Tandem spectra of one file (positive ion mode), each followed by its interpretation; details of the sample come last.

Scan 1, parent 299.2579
strong (>30%): 81.0704 [C6H9+] 83.0861 [C6H11+] 95.0860 [C7H11+] 97.1016 [C7H13+] 109.1015 [C8H13+] 111.1171 [C8H15+] 123.1170 [C9H15+] 141.1273 [C9H17O+] 155.1429 [C10H19O+] 245.2261 263.2367 299.2580 [C18H35O3+ (precursor)]
medium (5-30%): 85.1017 [C6H13+] 107.0858 [C8H11+] 121.1013 [C9H13+] 133.1012 [C10H13+] 135.1169 [C10H15+] 137.1325 [C10H17+] 147.1167 [C11H15+] 161.1324 [C12H17+] 253.2523 281.2470
Result: Ion formula C18H35O3+; adduct and structure open. Estimated probability 1.00. Retention time: 5.6 min.

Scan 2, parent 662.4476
strong (>30%): 85.1017 [C6H13+] 87.0445 [C4H7O2+] 89.0602 [C4H9O2+] 121.0650 [C8H9O+] 133.0859 [C6H13O3+] 247.2053 291.2317 662.4459 [C34H64NO11+ (precursor)]
medium (5-30%): 101.0611 [C5H9O2+] 117.0914 [C6H13O2+] 131.0718 135.0823 147.0808 [C10H11O+] 149.0982 161.0832 165.0910 [C10H13O2+] 177.1129 [C8H17O4+] 205.1102 [C12H15NO2+•] 209.1203 292.2393 447.3523 617.4412
Result: Formula only (level 4): ion C34H64NO11+; adduct uncertain. Retention time: 5.6 min.

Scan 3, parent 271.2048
strong (>30%): 203.1430 [C14H19O+ (C5H8 lost)] 271.2054 [C19H27O+ (precursor)]
medium (5-30%): 81.0704 [C6H9+] 95.0860 [C7H11+] 109.1015 [C8H13+] 159.1170 [C12H15+] 167.1454 187.1119 [C13H15O+ (C6H12 lost)] 215.1434 [C15H19O+ (C4H8 lost)] 217.1585 253.1949 [C19H25+ (H2O lost)]
weak (<5%): 83.0861 [C6H11+] 97.1016 [C7H13+] 107.0870 119.0857 [C9H11+] 123.1185 133.1028 135.0822 145.1030 150.1049 171.1191 177.1663
Result: The ion is best explained as C19H27O+. Retention time: 5.6 min.

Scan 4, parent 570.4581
strong (>30%): 89.0603 [C4H9O2+] 133.0860 [C6H13O3+]
medium (5-30%): 85.1017 [C6H13+] 87.0451 [C4H7O2+] 177.1148 [C11H15NO+•] 261.0423 337.1870 371.2339 501.1327 553.4422
weak (<5%): 83.0870 90.0643 97.1026 99.1180 117.0919 134.0910 271.2661 450.1639 483.1169 502.1270 554.4452
Result: Likely formula C29H60O9 ([M+NH4]+, ion C29H64NO9+). Class: Organooxygen compounds. Estimated probability 0.92. Retention time: 5.7 min.
Ranked candidates for C29H60O9 [M+NH4]+: CCCCCCCCCCCC(C)OCCOCCOCCOCCOCCOCCOCCOCCO 0.26; CCCCCCCCCCCCCOCCOCCOCCOCCOCCOCCOCCOCCO 0.14; CCCCCCCCCCC(CC)OCCOCCOCCOCCOCCOCCOCCOCCO (in silico) 0.04; CCCCCCC(CCCCCC)OCCOCCOCCOCCOCCOCCOCCOCCO (in silico) 0.03; not listed 0.53

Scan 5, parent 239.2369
strong (>30%): 81.0705 [C6H9+] 83.0862 [C6H11+] 85.1026 95.0860 [C7H11+] 109.1015 [C8H13+] 200.0931
medium (5-30%): 85.0659 [C5H9O+] 89.0610 96.0903 97.1016 [C7H13+] 110.0727 112.0884 123.1170 [C9H15+] 131.9745 149.9861 156.9718 159.0685 173.0031 174.9800 198.0806 201.1024 217.9895
Result: Ion formula C16H31O+; adduct and structure open. Class: Fatty Acyls. Estimated probability 1.00. Retention time: 5.9 min.

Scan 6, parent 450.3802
strong (>30%): 89.0603 133.0861 195.1259 [C11H17NO2+•] 405.3574 [C23H49O5+ (CH3NO lost)]
medium (5-30%): 85.0773 85.1026 95.0866 [C7H11+] 151.0977 [C6H15O4+] 177.1143 370.3030 406.3647
weak (<5%): 157.0181 160.8736 235.1276 260.2996
Result: Ion formula C24H52NO6+; adduct and structure open. Estimated probability 0.99. Retention time: 6.0 min.

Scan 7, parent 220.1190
strong (>30%): 97.0775 109.0764 [C6H9N2+] 110.0716 [C5H8N3+] 111.0921 [C6H11N2+] 112.0873 [C5H10N3+] 136.0870 [C7H10N3+ (C3H4N2O lost)] 137.0821 [C6H9N4+ (C4H5NO lost)] 138.1043 161.0822 [C8H9N4+ (C2H5NO lost)] 162.1026 [C9H12N3+ (CH2N2O lost)] 178.1086 [C8H12N5+ (C2H2O lost)] 179.0923
medium (5-30%): 85.0774 95.0610 [C5H7N2+] 124.0871 [C6H10N3+ (C4H4N2O lost)] 134.0714 [C7H8N3+ (C3H6N2O lost)] 149.0821 [C7H9N4+ (C3H5NO lost)] 151.0998 163.0974 177.1161 179.1315 220.1197 [C10H14N5O+ (precursor)]
Result: Tentative composition C10H14N5O+. Estimated probability 0.69. Retention time: 6.6 min.

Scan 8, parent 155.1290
strong (>30%): 110.0716 [C5H8N3+ (C2H7N lost)]
medium (5-30%): 85.0766 [C4H9N2+ (C3H6N2 lost)] 87.0922 [C4H11N2+ (C3H4N2 lost)] 97.0764 [C5H9N2+ (C2H6N2 lost)] 98.0968 [C6H12N+ (CH3N3 lost)] 109.0763 [C6H9N2+ (CH6N2 lost)] 111.0919 [C6H11N2+ (CH4N2 lost)] 112.0875 [C5H10N3+ (C2H5N lost)] 113.1075 [C6H13N2+ (CH2N2 lost)] 114.0664 114.1029 [C5H12N3+ (C2H3N lost)] 138.1024 [C7H12N3+ (NH3 lost)] 139.1228 155.1288 [C7H15N4+ (precursor)]
weak (<5%): 83.0610 [C4H7N2+ (C3H8N2 lost)] 95.0609 [C5H7N2+ (C2H8N2 lost)] 96.0813 98.0718 [C4H8N3+ (C3H7N lost)] 111.0750 113.0713 113.0826 113.0906
Result: Likely formula C7H14N4 ([M+H]+, ion C7H15N4+). Estimated probability 0.70. Retention time: 6.8 min.

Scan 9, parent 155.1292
strong (>30%): 110.0716 [C5H8N3+ (C2H7N lost)]
medium (5-30%): 85.0765 [C4H9N2+ (C3H6N2 lost)] 97.0764 [C5H9N2+ (C2H6N2 lost)] 98.0968 [C6H12N+ (CH3N3 lost)] 109.0763 [C6H9N2+ (CH6N2 lost)] 111.0919 [C6H11N2+ (CH4N2 lost)] 112.0874 [C5H10N3+ (C2H5N lost)] 113.1075 [C6H13N2+ (CH2N2 lost)] 114.1028 [C5H12N3+ (C2H3N lost)] 138.1024 [C7H12N3+ (NH3 lost)] 139.1228 155.1288 [C7H15N4+ (precursor)]
weak (<5%): 83.0610 87.0922 [C4H11N2+ (C3H4N2 lost)] 95.0607 96.0813 98.0718 111.0744 113.0713 113.0826 114.0665 137.1073
Result: Likely formula C7H14N4 ([M+H]+, ion C7H15N4+). Estimated probability 0.70. Retention time: 7.6 min.

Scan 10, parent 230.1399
strong (>30%): 230.1399 [C12H16N5+ (precursor)]
medium (5-30%): 148.0868 [C8H10N3+ (C4H6N2 lost)] 149.0712 [C6H7N5+•] 189.1133 [C10H13N4+ (C2H3N lost)]
weak (<5%): 82.0657 [C5H8N+] 107.0607 [C6H7N2+] 118.9494 119.9573 120.9650 121.9729 123.9724 124.0870 [C6H10N3+] 136.9597 149.0824 [C7H9N4+ (C5H7N lost)] 149.0924 155.9746 165.9625 167.9622 172.0870 [C10H10N3+ (C2H6N2 lost)] 190.1001 190.1190 213.1133
Result: Ion formula C12H16N5+; adduct and structure open. Estimated probability 0.94. Retention time: 7.8 min.

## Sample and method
Sample origin: Homo sapiens
Instrument: Q Exactive
Preparation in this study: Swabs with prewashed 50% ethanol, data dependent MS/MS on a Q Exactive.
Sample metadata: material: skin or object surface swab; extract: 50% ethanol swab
Dataset: MS Group 4 Person 4.1 through 4.4
MassIVE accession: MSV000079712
